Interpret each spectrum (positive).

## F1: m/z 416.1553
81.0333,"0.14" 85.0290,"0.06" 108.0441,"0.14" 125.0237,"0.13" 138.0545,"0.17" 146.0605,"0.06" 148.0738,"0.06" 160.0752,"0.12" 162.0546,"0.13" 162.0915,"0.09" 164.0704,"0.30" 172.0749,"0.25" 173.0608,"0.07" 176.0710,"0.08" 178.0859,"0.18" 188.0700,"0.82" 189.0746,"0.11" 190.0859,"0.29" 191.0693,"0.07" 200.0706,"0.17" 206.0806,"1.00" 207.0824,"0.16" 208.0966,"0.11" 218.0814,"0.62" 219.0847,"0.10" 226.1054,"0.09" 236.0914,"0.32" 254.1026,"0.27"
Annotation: Likely formula C18H25NO10 ([M+H]+, ion C18H26NO10+). Class: Organooxygen compounds. (p = 0.94). Observed at 170 s.
Annotated peaks: 81.0333: C5H5O+; 85.0290: C4H5O2+; 108.0441: C6H6NO+; 125.0237: C6H5O3+; 138.0545: C7H8NO2+; 146.0605: C9H8NO+; 160.0752: C10H10NO+; 162.0546: C9H8NO2+; 162.0915: C10H12NO+; 164.0704: C9H10NO2+; 172.0749: C11H10NO+; 176.0710: C10H10NO2+; 178.0859: C10H12NO2+; 188.0700: C11H10NO2+; 190.0859: C11H12NO2+; 191.0693: C11H11O3+; 200.0706: C12H10NO2+; 206.0806: C11H12NO3+; 208.0966: C11H14NO3+; 218.0814: C12H12NO3+; 226.1054: C11H16NO4+; 236.0914: C12H14NO4+; 254.1026: C12H16NO5+

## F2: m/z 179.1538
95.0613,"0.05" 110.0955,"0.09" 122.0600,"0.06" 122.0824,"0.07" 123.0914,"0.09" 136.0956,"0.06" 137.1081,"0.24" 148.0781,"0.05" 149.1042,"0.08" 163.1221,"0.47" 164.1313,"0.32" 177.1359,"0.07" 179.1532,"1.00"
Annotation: Likely formula C11H18N2 ([M+H]+, ion C11H19N2+). (p = 0.98). Observed at 172 s.
Annotated peaks: 110.0955: C7H12N+ (loss of C4H7N); 123.0914: C7H11N2+ (loss of C4H8); 163.1221: C10H15N2+ (loss of CH4); 164.1313: C10H16N2+•; 179.1532: precursor
Structure candidates for C11H18N2 [M+H]+, most likely first: 5-methyl-2,3-dipropylpyrazine, CCCc1ncc(C)nc1CCC: 29%; Cc1cnc(C)c(CCC(C)C)n1: 17%; 3,5-dimethyl-2-(3-methylbutyl)pyrazine, Cc1cnc(CCC(C)C)c(C)n1: 3%; something else: 51%

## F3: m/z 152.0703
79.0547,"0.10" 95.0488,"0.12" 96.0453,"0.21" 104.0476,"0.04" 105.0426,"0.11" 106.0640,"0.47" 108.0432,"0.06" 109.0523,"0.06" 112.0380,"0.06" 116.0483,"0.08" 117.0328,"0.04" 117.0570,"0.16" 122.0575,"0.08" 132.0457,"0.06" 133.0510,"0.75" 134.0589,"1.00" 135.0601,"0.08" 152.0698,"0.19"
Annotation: The ion is C8H10NO2+. (p = 1.00). Observed at 175 s.
Annotated peaks: 79.0547: C6H7+ (loss of C2H3NO2); 95.0488: C6H7O+ (loss of C2H3NO); 106.0640: C7H8N+ (loss of CH2O2); 108.0432: C6H6NO+ (loss of C2H4O); 112.0380: C5H6NO2+ (loss of C3H4); 116.0483: C8H6N+ (loss of 2 H2O); 117.0328: C8H5O+ (loss of H2O + NH3); 117.0570: C8H7N+•; 133.0510: C8H7NO+•; 134.0589: C8H8NO+ (loss of H2O); 152.0698: precursor

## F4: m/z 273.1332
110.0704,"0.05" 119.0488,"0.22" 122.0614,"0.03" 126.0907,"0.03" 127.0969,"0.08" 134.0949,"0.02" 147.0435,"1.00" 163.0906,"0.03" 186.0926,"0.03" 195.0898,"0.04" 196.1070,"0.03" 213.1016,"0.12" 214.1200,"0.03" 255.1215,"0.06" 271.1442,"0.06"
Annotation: Likely formula C14H16N4O2 ([M+H]+, ion C14H17N4O2+). Class: Cinnamic acids and derivatives. (p = 0.95). Observed at 177 s.
Annotated peaks: 110.0704: C5H8N3+; 119.0488: C8H7O+; 127.0969: C5H11N4+; 147.0435: C9H7O2+; 213.1016: C13H13N2O+ (loss of CH4N2O)

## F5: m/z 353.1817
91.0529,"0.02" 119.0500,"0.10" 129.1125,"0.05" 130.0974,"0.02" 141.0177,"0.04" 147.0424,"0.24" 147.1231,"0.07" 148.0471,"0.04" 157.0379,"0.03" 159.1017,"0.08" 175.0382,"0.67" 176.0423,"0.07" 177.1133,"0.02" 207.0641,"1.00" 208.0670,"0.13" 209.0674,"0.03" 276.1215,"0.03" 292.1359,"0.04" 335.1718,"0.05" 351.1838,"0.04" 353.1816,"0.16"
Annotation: Likely formula C16H24N4O5 ([M+H]+, ion C16H25N4O5+). Class: Cinnamic acids and derivatives. (p = 0.97). Observed at 178 s.
Annotated peaks: 129.1125: C5H13N4+; 141.0177: C6H5O4+; 147.0424: C7H5N3O+•; 147.1231: C5H15N4O+; 159.1017: C8H15O3+; 175.0382: C10H7O3+; 207.0641: C11H11O4+; 335.1718: C16H23N4O4+ (loss of H2O); 353.1816: precursor
Structure candidates for C16H24N4O5 [M+H]+, most likely first: COc1cc(C=CC(=O)NCCC(O)CN=C(N)N)cc(OC)c1O (in silico): 15%; COc1cc(C=CC(=O)NCC(O)CCN=C(N)N)cc(OC)c1O (in silico): 3%; something else: 82%

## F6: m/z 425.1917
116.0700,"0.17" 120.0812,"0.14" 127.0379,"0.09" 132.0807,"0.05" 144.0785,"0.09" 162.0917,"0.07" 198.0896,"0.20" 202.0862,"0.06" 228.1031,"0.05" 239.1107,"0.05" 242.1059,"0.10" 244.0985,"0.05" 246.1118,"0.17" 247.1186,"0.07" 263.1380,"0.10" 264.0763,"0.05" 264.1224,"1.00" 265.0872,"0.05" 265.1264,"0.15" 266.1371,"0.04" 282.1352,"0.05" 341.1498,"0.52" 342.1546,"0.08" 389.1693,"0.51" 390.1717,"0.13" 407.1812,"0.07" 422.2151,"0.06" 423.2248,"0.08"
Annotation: Likely formula C20H28N2O8 ([M+H]+, ion C20H29N2O8+). Class: Carboxylic acids and derivatives. (p = 0.97). Observed at 185 s.
Annotated peaks: 116.0700: C5H10NO2+; 120.0812: C8H10N+; 127.0379: C6H7O3+; 132.0807: C9H10N+; 162.0917: C10H12NO+; 198.0896: C13H12NO+; 202.0862: C12H12NO2+; 239.1107: C9H19O7+; 246.1118: C14H16NO3+; 263.1380: C14H19N2O3+; 264.1224: C14H18NO4+; 266.1371: C14H20NO4+; 341.1498: C19H21N2O4+ (loss of CH8O4); 389.1693: C20H25N2O6+ (loss of 2 H2O); 407.1812: C20H27N2O7+ (loss of H2O)
Structure candidates for C20H28N2O8 [M+H]+, most likely first: O=C(CNC(Cc1ccccc1)C(=O)N1CCCC1C(=O)O)C(O)C(O)C(O)CO (in silico): 19%; O=C(O)C1CCCN1C(=O)C(Cc1ccccc1)NCC1(O)OC(CO)C(O)C1O (in silico): 4%; something else: 77%

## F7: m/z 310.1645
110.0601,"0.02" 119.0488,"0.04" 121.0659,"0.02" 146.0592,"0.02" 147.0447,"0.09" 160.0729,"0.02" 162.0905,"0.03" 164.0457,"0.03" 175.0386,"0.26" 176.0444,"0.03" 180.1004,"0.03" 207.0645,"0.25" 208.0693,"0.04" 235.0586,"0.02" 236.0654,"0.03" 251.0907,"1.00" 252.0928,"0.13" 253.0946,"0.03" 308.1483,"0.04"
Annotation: [M]+ of Sinapine (C16H24NO5); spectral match. COc1cc(C=CC(=O)OCC[N+](C)(C)C)cc(OC)c1O. Belongs to Cinnamic acids and derivatives. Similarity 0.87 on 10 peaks. Observed at 187 s.
Annotated peaks: 119.0488: C8H7O+; 207.0645: C11H11O4+ from *C(=O)C=Cc1cc(OC)c(O)c(OC)c1; 251.0907: C13H15O5+ from *CCOC(=O)C=Cc1cc(OC)c(O)c(OC)c1

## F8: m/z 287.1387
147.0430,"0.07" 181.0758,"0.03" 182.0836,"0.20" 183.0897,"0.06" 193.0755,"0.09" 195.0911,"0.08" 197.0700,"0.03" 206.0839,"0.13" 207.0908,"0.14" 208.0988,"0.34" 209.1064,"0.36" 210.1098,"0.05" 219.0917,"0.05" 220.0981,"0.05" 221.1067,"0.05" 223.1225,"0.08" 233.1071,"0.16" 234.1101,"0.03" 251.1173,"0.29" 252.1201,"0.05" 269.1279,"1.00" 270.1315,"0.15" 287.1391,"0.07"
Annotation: Likely formula C16H18N2O3 ([M+H]+, ion C16H19N2O3+). Class: Harmala alkaloids. (p = 1.00). Observed at 188 s.
Annotated peaks: 147.0430: C9H7O2+; 182.0836: C12H10N2+•; 193.0755: C13H9N2+ (loss of C3H10O3); 195.0911: C13H11N2+ (loss of C3H8O3); 206.0839: C14H10N2+•; 207.0908: C14H11N2+ (loss of C2H8O3); 208.0988: C14H12N2+•; 209.1064: C14H13N2+ (loss of C2H6O3); 219.0917: C15H11N2+ (loss of CH8O3); 221.1067: C15H13N2+ (loss of CH6O3); 223.1225: C15H15N2+ (loss of CH2O2 + H2O); 233.1071: C16H13N2+ (loss of 3 H2O); 251.1173: C16H15N2O+ (loss of 2 H2O); 269.1279: C16H17N2O2+ (loss of H2O); 287.1391: precursor
Structure candidates for C16H18N2O3 [M+H]+, most likely first: 5-(9H-pyrido[3,4-b]indol-1-yl)pentane-1,2,5-triol, OCC(O)CCC(O)c1nccc2c1[nH]c1ccccc12 (in silico): 7%; CC(C(O)CO)C(O)c1nccc2c1[nH]c1ccccc12 (in silico): 5%; OCC(O)C(O)CCc1nccc2c1[nH]c1ccccc12 (in silico): 3%; something else: 85%

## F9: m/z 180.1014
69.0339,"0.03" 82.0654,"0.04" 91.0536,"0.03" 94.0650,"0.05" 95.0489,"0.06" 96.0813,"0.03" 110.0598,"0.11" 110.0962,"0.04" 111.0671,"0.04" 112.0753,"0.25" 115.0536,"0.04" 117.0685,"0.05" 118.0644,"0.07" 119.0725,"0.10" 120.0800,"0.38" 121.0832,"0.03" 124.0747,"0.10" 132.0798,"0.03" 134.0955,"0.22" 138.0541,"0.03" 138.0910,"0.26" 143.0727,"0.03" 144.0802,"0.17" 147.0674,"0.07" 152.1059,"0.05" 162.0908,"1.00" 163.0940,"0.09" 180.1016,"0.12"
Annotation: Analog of 5-acetyl-2,6-dimethyl-2,3-dihydro-1H-pyridin-4-one (CC(=O)C1=C(C)NC(C)CC1=O); mass difference +12.0000, +C. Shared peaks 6, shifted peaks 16. Ion C10H14NO2+, neutral C10H13NO2. The formula is firmer than the structure. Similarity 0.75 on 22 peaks. Observed at 190 s.
Annotated peaks: 82.0654: C5H8N+ (loss of C5H6O2); 91.0536: C7H7+ (loss of C3H7NO2); 94.0650: C6H8N+ (loss of C4H6O2); 95.0489: C6H7O+ (loss of C4H7NO); 115.0536: C9H7+ (loss of CH7NO2); 118.0644: C8H8N+ (loss of C2H6O2); 120.0800: C8H10N+ (loss of C2H4O2); 132.0798: C9H10N+ (loss of CH4O2); 134.0955: C9H12N+ (loss of CH2O2); 138.0910: C8H12NO+ (loss of C2H2O); 144.0802: C10H10N+ (loss of 2 H2O); 162.0908: C10H12NO+ (loss of H2O); 180.1016: precursor

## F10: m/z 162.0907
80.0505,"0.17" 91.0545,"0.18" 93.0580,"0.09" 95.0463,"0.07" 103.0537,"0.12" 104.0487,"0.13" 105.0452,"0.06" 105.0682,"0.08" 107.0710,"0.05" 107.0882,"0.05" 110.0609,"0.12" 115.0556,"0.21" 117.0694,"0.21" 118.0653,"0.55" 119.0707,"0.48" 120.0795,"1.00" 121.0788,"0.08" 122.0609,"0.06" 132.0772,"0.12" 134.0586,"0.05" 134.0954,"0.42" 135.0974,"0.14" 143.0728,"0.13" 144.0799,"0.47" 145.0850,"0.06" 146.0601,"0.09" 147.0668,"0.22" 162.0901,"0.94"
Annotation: The ion is C10H12NO+. (p = 1.00) Possibly an in-source product of F9. Observed at 190 s.
Annotated peaks: 91.0545: C7H7+ (loss of C3H5NO); 103.0537: C8H7+ (loss of C2H5NO); 104.0487: C7H6N+ (loss of C3H6O); 117.0694: C9H9+ (loss of CH3NO); 118.0653: C8H8N+ (loss of C2H4O); 120.0795: C8H10N+ (loss of C2H2O); 134.0954: C9H12N+ (loss of CO); 143.0728: C10H9N+•; 144.0799: C10H10N+ (loss of H2O); 146.0601: C9H8NO+ (loss of CH4); 147.0668: C9H9NO+•; 162.0901: precursor

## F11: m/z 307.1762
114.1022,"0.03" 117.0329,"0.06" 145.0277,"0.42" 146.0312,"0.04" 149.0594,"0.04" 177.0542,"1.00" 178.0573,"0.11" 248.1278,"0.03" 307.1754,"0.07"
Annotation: Putatively Feruloyl agmatine (C15H22N4O3, [M+H]+): C(CCNC(=O)C=Cc1ccc(O)c(OC)c1)CN=C(N)N Stereochemistry is not determined. Class: Cinnamic acids and derivatives. Observed at 191 s.
Annotated peaks: 114.1022: C5H12N3+ from *CCCCN=C(N)N; 117.0329: C8H5O+; 145.0277: C9H5O2+; 149.0594: C9H9O2+ from *C=Cc1ccc(O)c(OC)c1; 177.0542: C10H9O3+ feruloyl acylium; 248.1278: C14H18NO3+ from *CCCCNC(=O)C=Cc1ccc(O)c(OC)c1; 307.1754: precursor

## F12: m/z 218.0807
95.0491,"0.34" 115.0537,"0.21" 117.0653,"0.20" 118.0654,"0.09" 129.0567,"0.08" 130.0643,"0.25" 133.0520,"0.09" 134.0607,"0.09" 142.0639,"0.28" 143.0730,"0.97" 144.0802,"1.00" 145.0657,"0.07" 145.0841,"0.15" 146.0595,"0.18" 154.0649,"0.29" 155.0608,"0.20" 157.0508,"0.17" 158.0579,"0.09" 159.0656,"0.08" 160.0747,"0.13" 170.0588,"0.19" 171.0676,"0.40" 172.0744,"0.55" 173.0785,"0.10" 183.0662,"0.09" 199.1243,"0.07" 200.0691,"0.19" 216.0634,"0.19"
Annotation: Likely formula C12H11NO3 ([M+H]+, ion C12H12NO3+). (p = 0.95). Observed at 196 s.
Annotated peaks: 95.0491: C6H7O+; 115.0537: C9H7+; 118.0654: C8H8N+; 130.0643: C9H8N+ (loss of C3H4O3); 142.0639: C10H8N+ (loss of C2H4O3); 143.0730: C10H9N+•; 144.0802: C10H10N+ (loss of C2H2O3); 146.0595: C9H8NO+ (loss of C3H4O2); 154.0649: C11H8N+ (loss of CH2O2 + H2O); 157.0508: C10H7NO+•; 160.0747: C10H10NO+ (loss of C2H2O2); 170.0588: C11H8NO+ (loss of CH4O2); 171.0676: C11H9NO+•; 172.0744: C11H10NO+ (loss of CH2O2); 200.0691: C12H10NO2+ (loss of H2O)

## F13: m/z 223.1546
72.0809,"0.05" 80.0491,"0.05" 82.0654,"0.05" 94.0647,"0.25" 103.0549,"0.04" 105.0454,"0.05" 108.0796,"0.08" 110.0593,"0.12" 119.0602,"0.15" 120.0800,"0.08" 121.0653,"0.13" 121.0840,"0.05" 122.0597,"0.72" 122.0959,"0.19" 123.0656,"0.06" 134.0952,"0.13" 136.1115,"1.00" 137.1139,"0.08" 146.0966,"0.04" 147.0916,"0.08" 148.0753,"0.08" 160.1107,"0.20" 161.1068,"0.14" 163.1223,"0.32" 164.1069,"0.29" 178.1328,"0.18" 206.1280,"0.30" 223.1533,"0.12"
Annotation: The ion is best explained as C11H19N4O+. Observed at 200 s.
Annotated peaks: 72.0809: C4H10N+; 80.0491: C5H6N+; 82.0654: C5H8N+; 94.0647: C6H8N+; 105.0454: C6H5N2+; 108.0796: C7H10N+; 110.0593: C6H8NO+; 119.0602: C7H7N2+; 120.0800: C8H10N+; 121.0653: C8H9O+; 122.0597: C7H8NO+; 122.0959: C8H12N+; 134.0952: C9H12N+ (loss of C2H7N3O); 136.1115: C9H14N+ (loss of C2H5N3O); 147.0916: C9H11N2+ (loss of C2H8N2O); 148.0753: C9H10NO+ (loss of C2H9N3); 161.1068: C10H13N2+ (loss of CH6N2O); 163.1223: C10H15N2+ (loss of CH4N2O); 164.1069: C10H14NO+ (loss of CH5N3); 178.1328: C10H16N3+ (loss of CH3NO); 206.1280: C11H16N3O+ (loss of NH3); 223.1533: precursor

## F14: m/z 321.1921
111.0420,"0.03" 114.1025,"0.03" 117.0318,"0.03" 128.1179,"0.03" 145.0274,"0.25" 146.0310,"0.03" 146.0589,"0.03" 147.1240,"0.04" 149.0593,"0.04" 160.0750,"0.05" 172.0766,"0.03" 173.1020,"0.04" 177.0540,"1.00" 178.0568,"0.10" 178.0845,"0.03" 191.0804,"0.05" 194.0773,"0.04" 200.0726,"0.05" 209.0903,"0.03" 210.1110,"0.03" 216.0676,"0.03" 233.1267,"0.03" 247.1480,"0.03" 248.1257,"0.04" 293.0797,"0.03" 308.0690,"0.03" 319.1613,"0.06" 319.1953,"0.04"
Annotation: Likely formula C16H24N4O3 ([M+H]+, ion C16H25N4O3+). Class: Cinnamic acids and derivatives. (p = 0.91). Observed at 201 s.
Annotated peaks: 145.0274: C9H5O2+; 149.0593: C9H9O2+; 160.0750: C10H10NO+; 177.0540: C10H9O3+; 191.0804: C10H11N2O2+
Structure candidates for C16H24N4O3 [M+H]+, most likely first: CN=C(N)NCCCCNC(=O)C=Cc1ccc(O)c(OC)c1 (in silico): 20%; something else: 80%

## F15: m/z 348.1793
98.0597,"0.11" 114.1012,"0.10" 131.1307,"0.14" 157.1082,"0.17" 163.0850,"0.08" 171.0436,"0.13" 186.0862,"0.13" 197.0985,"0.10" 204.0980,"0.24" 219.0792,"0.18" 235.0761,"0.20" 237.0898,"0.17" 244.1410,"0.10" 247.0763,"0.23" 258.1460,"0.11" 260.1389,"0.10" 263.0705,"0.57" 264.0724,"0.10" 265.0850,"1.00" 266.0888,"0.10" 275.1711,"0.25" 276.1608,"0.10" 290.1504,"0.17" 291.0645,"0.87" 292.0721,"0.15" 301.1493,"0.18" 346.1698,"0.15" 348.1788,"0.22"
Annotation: Not annotated. Observed at 209 s.

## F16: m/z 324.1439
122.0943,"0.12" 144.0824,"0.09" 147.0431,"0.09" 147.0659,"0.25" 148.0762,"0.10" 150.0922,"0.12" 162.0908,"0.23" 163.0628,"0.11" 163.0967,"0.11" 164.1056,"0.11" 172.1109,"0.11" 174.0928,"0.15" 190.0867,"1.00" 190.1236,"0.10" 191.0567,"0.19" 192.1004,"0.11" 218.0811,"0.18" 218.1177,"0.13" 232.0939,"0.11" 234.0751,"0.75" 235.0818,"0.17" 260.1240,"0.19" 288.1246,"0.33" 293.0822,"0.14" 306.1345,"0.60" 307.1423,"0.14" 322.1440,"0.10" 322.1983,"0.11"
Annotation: Ion formula probably C16H22NO6+. (p = 0.76). Observed at 211 s.
Annotated peaks: 147.0431: C9H7O2+; 148.0762: C9H10NO+; 162.0908: C10H12NO+; 163.0628: C9H9NO2+•; 164.1056: C10H14NO+; 172.1109: C12H14N+; 190.0867: C11H12NO2+; 191.0567: C10H9NO3+•; 192.1004: C11H14NO2+; 218.0811: C12H12NO3+; 218.1177: C13H16NO2+; 234.0751: C12H12NO4+ (loss of C4H10O2); 306.1345: C16H20NO5+ (loss of H2O); 307.1423: C16H21NO5+•

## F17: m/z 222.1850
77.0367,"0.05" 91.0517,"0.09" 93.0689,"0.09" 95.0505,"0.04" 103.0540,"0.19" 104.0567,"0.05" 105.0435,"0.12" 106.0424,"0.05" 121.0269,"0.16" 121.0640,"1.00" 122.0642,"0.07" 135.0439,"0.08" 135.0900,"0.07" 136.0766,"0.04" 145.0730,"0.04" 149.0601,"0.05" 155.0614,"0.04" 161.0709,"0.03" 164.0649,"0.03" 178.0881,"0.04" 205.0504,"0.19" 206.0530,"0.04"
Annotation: The ion is C14H24NO+. (p = 0.98). Observed at 211 s.
Annotated peaks: 93.0689: C7H9+; 103.0540: C8H7+; 121.0640: C8H9O+

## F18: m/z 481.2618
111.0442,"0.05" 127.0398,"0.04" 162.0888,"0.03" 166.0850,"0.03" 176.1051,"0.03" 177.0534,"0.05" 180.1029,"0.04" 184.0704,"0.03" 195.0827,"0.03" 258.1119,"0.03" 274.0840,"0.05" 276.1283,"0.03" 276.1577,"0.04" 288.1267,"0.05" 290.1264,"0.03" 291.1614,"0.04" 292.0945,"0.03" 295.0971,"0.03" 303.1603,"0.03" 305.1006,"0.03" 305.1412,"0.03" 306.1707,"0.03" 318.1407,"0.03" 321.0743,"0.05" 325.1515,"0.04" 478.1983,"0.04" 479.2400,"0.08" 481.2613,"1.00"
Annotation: No confident match or formula. Observed at 217 s.

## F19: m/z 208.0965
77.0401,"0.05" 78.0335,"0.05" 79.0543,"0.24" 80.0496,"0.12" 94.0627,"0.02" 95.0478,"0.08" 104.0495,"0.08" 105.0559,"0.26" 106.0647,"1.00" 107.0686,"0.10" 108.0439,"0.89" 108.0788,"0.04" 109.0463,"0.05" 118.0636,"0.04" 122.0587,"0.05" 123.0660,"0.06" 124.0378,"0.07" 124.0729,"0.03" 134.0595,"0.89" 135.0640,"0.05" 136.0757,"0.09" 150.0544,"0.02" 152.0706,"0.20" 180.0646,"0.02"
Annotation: The ion is C11H14NO3+. (p = 1.00). Observed at 218 s.
Annotated peaks: 78.0335: C5H4N+; 79.0543: C6H7+; 80.0496: C5H6N+; 104.0495: C7H6N+; 106.0647: C7H8N+; 108.0439: C6H6NO+; 134.0595: C8H8NO+ (loss of C3H6O2); 136.0757: C8H10NO+ (loss of C3H4O2); 152.0706: C8H10NO2+ (loss of C3H4O)

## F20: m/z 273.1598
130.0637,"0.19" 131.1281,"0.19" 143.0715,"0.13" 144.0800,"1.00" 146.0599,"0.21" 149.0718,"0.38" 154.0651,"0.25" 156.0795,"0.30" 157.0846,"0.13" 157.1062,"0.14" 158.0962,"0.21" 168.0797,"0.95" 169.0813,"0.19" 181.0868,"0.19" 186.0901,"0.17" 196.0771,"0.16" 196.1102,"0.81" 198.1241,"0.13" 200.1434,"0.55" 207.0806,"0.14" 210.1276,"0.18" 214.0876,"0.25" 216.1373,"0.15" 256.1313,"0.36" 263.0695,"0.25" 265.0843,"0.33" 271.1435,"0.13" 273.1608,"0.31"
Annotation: Likely formula C16H20N2O2 ([M+H]+, ion C16H21N2O2+). (p = 0.95). Observed at 232 s.
Annotated peaks: 143.0715: C10H9N+•; 144.0800: C10H10N+; 146.0599: C9H8NO+; 154.0651: C11H8N+; 156.0795: C11H10N+; 158.0962: C11H12N+; 168.0797: C12H10N+; 186.0901: C12H12NO+ (loss of C4H9NO); 200.1434: C14H18N+ (loss of C2H3NO2); 210.1276: C15H16N+ (loss of CH5NO2); 216.1373: C14H18NO+ (loss of C2H3NO); 256.1313: C16H18NO2+ (loss of NH3); 273.1608: precursor
Structure candidates for C16H20N2O2 [M+H]+, most likely first: CC(C)CC1NC(C(=O)O)Cc2c1[nH]c1ccccc21: 25%; CCCCC1NC(C(=O)O)Cc2c1[nH]c1ccccc21: 6%; CC(C)=CCc1[nH]c2ccccc2c1CC(N)C(=O)O: 4%; something else: 65%

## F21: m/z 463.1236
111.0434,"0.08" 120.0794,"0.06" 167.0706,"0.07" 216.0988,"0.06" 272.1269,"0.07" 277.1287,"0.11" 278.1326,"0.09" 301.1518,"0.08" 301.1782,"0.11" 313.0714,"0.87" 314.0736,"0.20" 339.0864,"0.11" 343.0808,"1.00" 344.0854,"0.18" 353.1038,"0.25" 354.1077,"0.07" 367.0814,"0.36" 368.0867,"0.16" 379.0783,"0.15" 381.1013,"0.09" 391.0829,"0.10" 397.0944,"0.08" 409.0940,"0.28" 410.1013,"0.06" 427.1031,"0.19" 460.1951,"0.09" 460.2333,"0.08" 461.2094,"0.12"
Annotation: The ion is C22H23O11+. Class: Flavonoids. (p = 1.00). Observed at 232 s.
Annotated peaks: 111.0434: C6H7O2+; 167.0706: C9H11O3+; 313.0714: C17H13O6+; 339.0864: C19H15O6+; 343.0808: C18H15O7+; 367.0814: C20H15O7+ (loss of C2H8O4); 379.0783: C21H15O7+ (loss of CH8O4); 427.1031: C22H19O9+ (loss of 2 H2O)

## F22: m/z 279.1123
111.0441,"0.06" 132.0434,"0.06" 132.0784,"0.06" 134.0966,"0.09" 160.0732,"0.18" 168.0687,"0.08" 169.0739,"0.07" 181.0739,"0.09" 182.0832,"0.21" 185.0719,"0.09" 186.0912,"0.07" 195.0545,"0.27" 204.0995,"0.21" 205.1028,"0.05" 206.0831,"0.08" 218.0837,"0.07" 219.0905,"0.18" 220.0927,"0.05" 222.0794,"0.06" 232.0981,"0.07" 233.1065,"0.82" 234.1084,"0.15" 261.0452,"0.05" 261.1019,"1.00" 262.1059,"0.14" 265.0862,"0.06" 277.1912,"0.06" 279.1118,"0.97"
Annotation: Likely formula C17H14N2O2 ([M+H]+, ion C17H15N2O2+). (p = 0.85). Observed at 233 s.
Annotated peaks: 111.0441: C6H7O2+; 132.0434: C8H6NO+; 182.0832: C12H10N2+•; 186.0912: C12H12NO+ (loss of C5H3NO); 195.0545: C12H7N2O+ (loss of C5H8O); 219.0905: C15H11N2+ (loss of C2H4O2); 233.1065: C16H13N2+ (loss of CH2O2); 261.1019: C17H13N2O+ (loss of H2O); 279.1118: precursor

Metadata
Source given for the study: food metagenome
Mass spectrometer: maXis
Study design: A broad survey of food and beverage samples (plant, animal, fungal, complex foods and drinks) profiled by untargeted LC-MS/MS after a standard ethanol extraction. The design is a reference catalogue of many food types rather than a controlled intervention.
Sample: extract: ethanol-water (19:1); material: Grain_mixture_only_brewing; food category: food_source_plant; method: C18 reverse phase UHPLC, ESI positive, Bruker maXis impact HD; setting: solid material, frozen
Study: GFOP - Food - Beverage - Data set 1
Keywords: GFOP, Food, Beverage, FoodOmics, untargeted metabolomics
